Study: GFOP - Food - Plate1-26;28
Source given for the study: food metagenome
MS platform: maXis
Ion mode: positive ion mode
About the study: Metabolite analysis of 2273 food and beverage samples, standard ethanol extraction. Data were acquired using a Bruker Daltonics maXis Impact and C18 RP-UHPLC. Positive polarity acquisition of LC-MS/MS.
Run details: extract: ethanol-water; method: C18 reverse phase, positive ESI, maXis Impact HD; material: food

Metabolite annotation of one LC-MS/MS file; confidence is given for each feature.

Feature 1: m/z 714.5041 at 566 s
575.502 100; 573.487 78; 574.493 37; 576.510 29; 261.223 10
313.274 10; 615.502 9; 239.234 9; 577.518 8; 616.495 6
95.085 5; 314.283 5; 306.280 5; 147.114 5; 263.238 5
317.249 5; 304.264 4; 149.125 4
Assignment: Lipid: PE 34:3 (C39H72NO8P, [M+H]+). Only the total of carbons and double bonds is known.
Assigned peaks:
95.085 = C7H11+
263.238 = C18H31O+
304.264 = C20H34NO+
306.280 = C20H36NO+
313.274 = C19H37O3+
314.283 = C22H36N+
317.249 = C21H33O2+
573.487 = C37H65O4+
575.502 = C37H67O4+
577.518 = C37H69O4+
616.495 = C38H66NO5+ loss of CH7O3P

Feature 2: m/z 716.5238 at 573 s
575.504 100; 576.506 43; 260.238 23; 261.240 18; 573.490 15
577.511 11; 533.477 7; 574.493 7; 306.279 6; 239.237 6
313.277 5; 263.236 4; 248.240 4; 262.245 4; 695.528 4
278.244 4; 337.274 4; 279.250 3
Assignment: PE 34:2, C39H74NO8P, [M+H]+; phosphatidylethanolamine by its class-specific fragments.
Assigned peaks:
239.237 = C16H31O+
260.238 = C18H30N+
261.240 = C15H33O3+
263.236 = C18H31O+
306.279 = C20H36NO+
575.504 = C37H67O4+

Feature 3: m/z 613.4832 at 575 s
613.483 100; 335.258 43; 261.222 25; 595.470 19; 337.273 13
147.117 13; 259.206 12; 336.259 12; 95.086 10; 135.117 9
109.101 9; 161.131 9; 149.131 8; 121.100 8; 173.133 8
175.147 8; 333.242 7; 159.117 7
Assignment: Likely formula C39H64O5 ([M+H]+, ion C39H65O5+). Estimated probability 0.93.
Assigned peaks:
95.086 = C7H11+
109.101 = C8H13+
121.100 = C9H13+
135.117 = C10H15+
147.117 = C11H15+
149.131 = C11H17+
159.117 = C12H15+
161.131 = C12H17+
173.133 = C13H17+
175.147 = C13H19+
259.206 = C18H27O+
261.222 = C18H29O+
333.242 = C21H33O3+
335.258 = C21H35O3+
337.273 = C21H37O3+
595.470 = C39H63O4+ loss of H2O
613.483 = C39H65O5+ (precursor)

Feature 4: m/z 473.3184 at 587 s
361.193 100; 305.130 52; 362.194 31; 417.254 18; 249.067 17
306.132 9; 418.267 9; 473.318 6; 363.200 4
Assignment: Likely formula C29H45O3P ([M+H]+, ion C29H46O3P+). Estimated probability 0.94.
Candidates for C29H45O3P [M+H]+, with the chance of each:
CC(C)(C)c1ccc(OP(C)(=O)Oc2ccc(C(C)(C)C)cc2C(C)(C)C)c(C(C)(C)C)c1, p=0.25
bis(2,4-ditert-butylphenyl) methyl phosphite, COP(Oc1ccc(C(C)(C)C)cc1C(C)(C)C)Oc1ccc(C(C)(C)C)cc1C(C)(C)C, p=0.14
Cc1cc(C(C)(C)C)c(OP(O)Oc2ccc(C(C)(C)C)cc2C(C)(C)C)c(C(C)(C)C)c1, p=0.11
not listed, p=0.50
Assigned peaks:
305.130 = C17H22O3P+
361.193 = C21H30O3P+
417.254 = C25H38O3P+ loss of C4H8
473.318 = C29H46O3P+ (precursor)

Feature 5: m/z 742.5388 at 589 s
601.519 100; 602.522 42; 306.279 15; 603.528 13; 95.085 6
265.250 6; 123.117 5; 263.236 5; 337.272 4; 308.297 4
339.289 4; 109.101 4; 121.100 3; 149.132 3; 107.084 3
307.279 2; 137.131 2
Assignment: Lipid: PE 36:3 (C41H76NO8P, [M+H]+).
Assigned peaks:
95.085 = C7H11+
123.117 = C9H15+
263.236 = C18H31O+
265.250 = C18H33O+
306.279 = C20H36NO+
337.272 = C21H37O3+
601.519 = C39H69O4+

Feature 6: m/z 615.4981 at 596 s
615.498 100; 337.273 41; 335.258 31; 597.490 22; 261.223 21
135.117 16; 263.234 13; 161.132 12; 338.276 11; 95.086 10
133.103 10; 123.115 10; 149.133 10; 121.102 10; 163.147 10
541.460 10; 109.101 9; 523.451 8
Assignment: Ion formula probably C39H67O5+.
Assigned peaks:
95.086 = C7H11+
109.101 = C8H13+
121.102 = C9H13+
135.117 = C10H15+
149.133 = C11H17+
161.132 = C12H17+
163.147 = C12H19+
263.234 = C18H31O+
335.258 = C21H35O3+
337.273 = C21H37O3+
523.451 = C36H59O2+ loss of C3H8O3
541.460 = C36H61O3+ loss of C3H6O2
597.490 = C39H65O4+ loss of H2O
615.498 = C39H67O5+ (precursor)

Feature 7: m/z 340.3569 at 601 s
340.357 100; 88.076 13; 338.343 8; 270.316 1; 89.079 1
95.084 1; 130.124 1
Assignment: Likely formula C22H45NO ([M+H]+, ion C22H46NO+). Estimated probability 0.97.
Candidates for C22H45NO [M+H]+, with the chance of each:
N-octadecylbutanamide, CCCCCCCCCCCCCCCCCCNC(=O)CCC, p=0.11
4-octadecylmorpholine, CCCCCCCCCCCCCCCCCCN1CCOCC1, p=0.06
2-methyl-N-octadecylpropanamide, CCCCCCCCCCCCCCCCCCNC(=O)C(C)C, p=0.03
not listed, p=0.80
Assigned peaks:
88.076 = C4H10NO+
95.084 = C7H11+
270.316 = C18H40N+ loss of C4H6O
340.357 = C22H46NO+ (precursor)

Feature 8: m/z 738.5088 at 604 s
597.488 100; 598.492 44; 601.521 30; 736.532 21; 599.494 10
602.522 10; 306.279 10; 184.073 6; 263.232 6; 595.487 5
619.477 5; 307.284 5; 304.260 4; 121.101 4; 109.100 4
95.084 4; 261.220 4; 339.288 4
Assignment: The ion is C41H73NO8P+. Estimated probability 1.00.
Assigned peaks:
109.100 = C8H13+
121.101 = C9H13+
184.073 = C5H15NO4P+
261.220 = C18H29O+
306.279 = C20H36NO+
339.288 = C21H39O3+
597.488 = C39H65O4+
601.521 = C39H69O4+

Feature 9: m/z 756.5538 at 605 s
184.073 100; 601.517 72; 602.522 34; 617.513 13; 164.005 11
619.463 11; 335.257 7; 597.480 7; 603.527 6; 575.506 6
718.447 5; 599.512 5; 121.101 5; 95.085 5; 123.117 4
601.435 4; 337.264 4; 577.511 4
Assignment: phosphatidylcholine; PC 34:3; C42H78NO8P; [M+H]+.
Assigned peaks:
95.085 = C7H11+
121.101 = C9H13+
123.117 = C9H15+
184.073 = C5H15NO4P+
335.257 = C21H35O3+
599.512 = C36H72O4P+
601.517 = C39H69O4+
617.513 = C39H69O5+

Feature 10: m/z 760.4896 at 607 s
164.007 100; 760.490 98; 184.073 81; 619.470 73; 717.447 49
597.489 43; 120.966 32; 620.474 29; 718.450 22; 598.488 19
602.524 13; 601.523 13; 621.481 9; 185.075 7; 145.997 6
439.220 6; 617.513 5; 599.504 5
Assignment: The ion is C41H72NNaO8P+. Estimated probability 0.98.
Assigned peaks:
145.997 = C2H6NNaO3P+
164.007 = C2H8NNaO4P+
597.489 = C39H65O4+
599.504 = C39H67O4+
602.524 = C40H69NNaO+
717.447 = C39H67NaO8P+ loss of C2H5N
760.490 = C41H72NNaO8P+ (precursor)

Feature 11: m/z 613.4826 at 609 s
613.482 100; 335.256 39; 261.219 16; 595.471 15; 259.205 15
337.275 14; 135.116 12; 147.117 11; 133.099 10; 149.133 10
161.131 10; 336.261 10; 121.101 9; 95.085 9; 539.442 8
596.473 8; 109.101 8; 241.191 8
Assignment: Likely formula C39H64O5 ([M+H]+, ion C39H65O5+). Estimated probability 0.95.
Assigned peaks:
95.085 = C7H11+
109.101 = C8H13+
121.101 = C9H13+
135.116 = C10H15+
147.117 = C11H15+
149.133 = C11H17+
161.131 = C12H17+
259.205 = C18H27O+
261.219 = C18H29O+
335.256 = C21H35O3+
337.275 = C21H37O3+
539.442 = C36H59O3+ loss of C3H6O2
595.471 = C39H63O4+ loss of H2O
613.482 = C39H65O5+ (precursor)

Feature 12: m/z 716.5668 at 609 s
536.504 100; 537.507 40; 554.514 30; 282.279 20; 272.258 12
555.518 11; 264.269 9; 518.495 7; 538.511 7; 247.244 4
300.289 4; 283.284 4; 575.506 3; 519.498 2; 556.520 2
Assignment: Likely formula C40H77NO9 ([M+H]+, ion C40H78NO9+). Estimated probability 0.99.
Assigned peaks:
264.269 = C18H34N+
272.258 = C16H34NO2+
282.279 = C18H36NO+
300.289 = C18H38NO2+
518.495 = C34H64NO2+
536.504 = C34H66NO3+
554.514 = C34H68NO4+

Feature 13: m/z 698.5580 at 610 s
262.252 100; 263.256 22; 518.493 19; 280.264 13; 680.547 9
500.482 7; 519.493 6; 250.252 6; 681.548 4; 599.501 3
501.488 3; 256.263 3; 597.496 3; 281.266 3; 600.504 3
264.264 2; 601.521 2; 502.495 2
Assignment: Likely formula C40H75NO8 ([M+H]+, ion C40H76NO8+). Likely class: Sphingolipids. Estimated probability 0.99.
Assigned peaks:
250.252 = C17H32N+
262.252 = C18H32N+
280.264 = C18H34NO+
500.482 = C34H62NO+
518.493 = C34H64NO2+
519.493 = C38H63+
680.547 = C40H74NO7+ loss of H2O

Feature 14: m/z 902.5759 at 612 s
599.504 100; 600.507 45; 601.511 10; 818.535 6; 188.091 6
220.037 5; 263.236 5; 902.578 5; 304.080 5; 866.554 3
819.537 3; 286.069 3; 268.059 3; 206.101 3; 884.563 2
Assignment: Likely formula C47H84NO13P ([M+H]+, ion C47H85NO13P+). Estimated probability 0.98.
Candidates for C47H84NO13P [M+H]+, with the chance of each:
CCCCCC=CCC=CCCCCCCCC(=O)OCC(COP(=O)(O)OCCNCC1(O)OCC(O)C(O)C1O)OC(=O)CCCCCCCC=CCC=CCCCCC (in silico), p=0.22
not listed, p=0.78
Assigned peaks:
188.091 = C8H14NO4+
263.236 = C18H31O+
599.504 = C39H67O4+
902.578 = C47H85NO13P+ (precursor)

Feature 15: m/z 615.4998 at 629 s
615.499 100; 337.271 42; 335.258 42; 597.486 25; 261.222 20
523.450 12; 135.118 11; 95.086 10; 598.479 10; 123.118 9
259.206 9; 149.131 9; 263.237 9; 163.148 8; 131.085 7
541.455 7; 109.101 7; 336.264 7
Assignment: Ion formula probably C39H67O5+.
Assigned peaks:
95.086 = C7H11+
109.101 = C8H13+
131.085 = C10H11+
163.148 = C12H19+
259.206 = C18H27O+
261.222 = C18H29O+
263.237 = C18H31O+
335.258 = C21H35O3+
337.271 = C21H37O3+
523.450 = C36H59O2+ loss of C3H8O3
597.486 = C39H65O4+ loss of H2O
615.499 = C39H67O5+ (precursor)

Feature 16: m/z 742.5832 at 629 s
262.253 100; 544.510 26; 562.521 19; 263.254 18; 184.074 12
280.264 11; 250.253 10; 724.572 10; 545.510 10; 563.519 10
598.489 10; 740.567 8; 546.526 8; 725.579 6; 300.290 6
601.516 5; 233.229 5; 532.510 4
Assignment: Likely formula C42H79NO9 ([M+H]+, ion C42H80NO9+). Estimated probability 0.98.
Assigned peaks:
184.074 = C9H12O4+•
250.253 = C17H32N+
262.253 = C18H32N+
280.264 = C18H34NO+
300.290 = C18H38NO2+
532.510 = C35H66NO2+
544.510 = C36H66NO2+
546.526 = C36H68NO2+
562.521 = C36H68NO3+
563.519 = C40H67O+
601.516 = C39H69O4+
724.572 = C42H78NO8+ loss of H2O

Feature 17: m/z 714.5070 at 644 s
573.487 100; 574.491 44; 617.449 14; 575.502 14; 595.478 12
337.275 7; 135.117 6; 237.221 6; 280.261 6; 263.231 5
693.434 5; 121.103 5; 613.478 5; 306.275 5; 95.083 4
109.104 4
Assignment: Level 3: PE 34:3 | C39H72NO8P | [M+H]+.
Assigned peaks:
135.117 = C10H15+
237.221 = C16H29O+
280.261 = C18H34NO+
573.487 = C37H65O4+
575.502 = C37H67O4+
617.449 = C34H66O7P+ loss of C5H7NO

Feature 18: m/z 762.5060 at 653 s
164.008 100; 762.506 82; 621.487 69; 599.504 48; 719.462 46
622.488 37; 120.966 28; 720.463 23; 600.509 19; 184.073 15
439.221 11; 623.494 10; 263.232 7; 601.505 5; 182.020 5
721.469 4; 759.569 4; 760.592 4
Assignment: The ion is C41H74NNaO8P+. Estimated probability 0.95.
Assigned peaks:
164.008 = C2H8NNaO4P+
263.232 = C16H32NaO+
599.504 = C39H67O4+
622.488 = C35H70NNaO4P+
719.462 = C39H69NaO8P+ loss of C2H5N
762.506 = C41H74NNaO8P+ (precursor)

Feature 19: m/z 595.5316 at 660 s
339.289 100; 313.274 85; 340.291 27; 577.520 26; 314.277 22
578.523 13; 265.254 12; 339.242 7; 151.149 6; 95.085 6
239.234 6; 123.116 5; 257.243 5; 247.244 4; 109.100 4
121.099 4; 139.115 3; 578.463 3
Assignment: Ion formula probably C37H71O5+.
Assigned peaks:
95.085 = C7H11+
109.100 = C8H13+
123.116 = C9H15+
313.274 = C19H37O3+
339.289 = C21H39O3+
577.520 = C37H69O4+ loss of H2O

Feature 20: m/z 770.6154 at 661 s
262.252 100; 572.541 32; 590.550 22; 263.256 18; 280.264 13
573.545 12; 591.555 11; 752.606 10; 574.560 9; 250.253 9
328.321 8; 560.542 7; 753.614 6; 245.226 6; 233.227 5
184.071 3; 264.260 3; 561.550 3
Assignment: Lipid HexCer 38:2;O3 (C44H83NO9, [M+H]+); chains and positions are not fixed. Estimated probability 0.99.
Assigned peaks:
233.227 = C17H29+
245.226 = C18H29+
250.253 = C17H32N+
262.252 = C18H32N+
280.264 = C18H34NO+
328.321 = C20H42NO2+
560.542 = C37H70NO2+
572.541 = C38H70NO2+
590.550 = C38H72NO3+
752.606 = C44H82NO8+ loss of H2O

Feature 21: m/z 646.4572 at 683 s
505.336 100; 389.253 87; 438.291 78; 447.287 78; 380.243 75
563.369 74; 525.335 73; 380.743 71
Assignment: No confident match or formula.

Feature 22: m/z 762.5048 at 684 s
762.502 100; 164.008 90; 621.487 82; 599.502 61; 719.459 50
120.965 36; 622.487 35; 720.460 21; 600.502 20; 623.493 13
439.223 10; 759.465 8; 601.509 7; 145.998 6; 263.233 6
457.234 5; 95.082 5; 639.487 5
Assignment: Likely formula C41H74NO8P ([M+Na]+, ion C41H74NNaO8P+). Estimated probability 0.95.
Assigned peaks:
145.998 = C2H6NNaO3P+
164.008 = C2H8NNaO4P+
263.233 = C16H32NaO+
639.487 = C39H69NaO3P+
719.459 = C39H69NaO8P+ loss of C2H5N
762.502 = C41H74NNaO8P+ (precursor)

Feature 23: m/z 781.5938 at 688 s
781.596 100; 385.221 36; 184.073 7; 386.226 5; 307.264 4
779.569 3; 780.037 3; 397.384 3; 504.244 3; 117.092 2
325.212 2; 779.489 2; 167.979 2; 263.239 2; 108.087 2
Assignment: No annotation.

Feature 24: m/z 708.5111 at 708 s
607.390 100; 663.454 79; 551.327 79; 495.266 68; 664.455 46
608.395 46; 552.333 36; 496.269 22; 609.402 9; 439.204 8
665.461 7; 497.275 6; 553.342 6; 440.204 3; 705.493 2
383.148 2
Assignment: Unassigned.

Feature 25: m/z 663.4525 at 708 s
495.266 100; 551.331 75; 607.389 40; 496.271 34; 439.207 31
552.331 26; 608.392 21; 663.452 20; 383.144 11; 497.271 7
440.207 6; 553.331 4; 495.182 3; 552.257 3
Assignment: [M+H]+, C42H63O4P, CC(C)(C)c1ccc(OP(=O)(Oc2ccc(C(C)(C)C)cc2C(C)(C)C)Oc2ccc(C(C)(C)C)cc2C(C)(C)C)c(C(C)(C)C)c1, Tris(2,4-di-tert-butylphenyl)phosphate [level 2] Possibly an in-source product of 24.
Assigned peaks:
495.266 = C30H40O4P+
551.331 = C34H48O4P+
607.389 = C38H56O4P+ loss of C4H8
663.452 = C42H64O4P+ (precursor)

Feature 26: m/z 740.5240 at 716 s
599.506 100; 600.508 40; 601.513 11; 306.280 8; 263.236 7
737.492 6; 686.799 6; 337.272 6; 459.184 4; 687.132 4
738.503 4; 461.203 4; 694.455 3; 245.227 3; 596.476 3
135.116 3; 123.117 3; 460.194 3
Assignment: Lipid: PE 36:4 (C41H74NO8P, [M+H]+).
Assigned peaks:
263.236 = C18H31O+
306.280 = C20H36NO+
337.272 = C21H37O3+
599.506 = C39H67O4+

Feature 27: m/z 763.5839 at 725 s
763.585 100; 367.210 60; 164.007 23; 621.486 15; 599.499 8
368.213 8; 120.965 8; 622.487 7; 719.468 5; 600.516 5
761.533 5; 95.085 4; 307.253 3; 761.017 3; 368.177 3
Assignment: Not annotated.

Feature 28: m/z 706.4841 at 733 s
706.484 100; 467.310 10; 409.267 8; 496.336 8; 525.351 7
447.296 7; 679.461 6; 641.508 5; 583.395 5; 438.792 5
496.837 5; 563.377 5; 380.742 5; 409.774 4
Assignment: Unknown.

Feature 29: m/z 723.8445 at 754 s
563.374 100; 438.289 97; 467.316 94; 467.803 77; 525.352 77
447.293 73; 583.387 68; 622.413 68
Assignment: No confident match or formula.
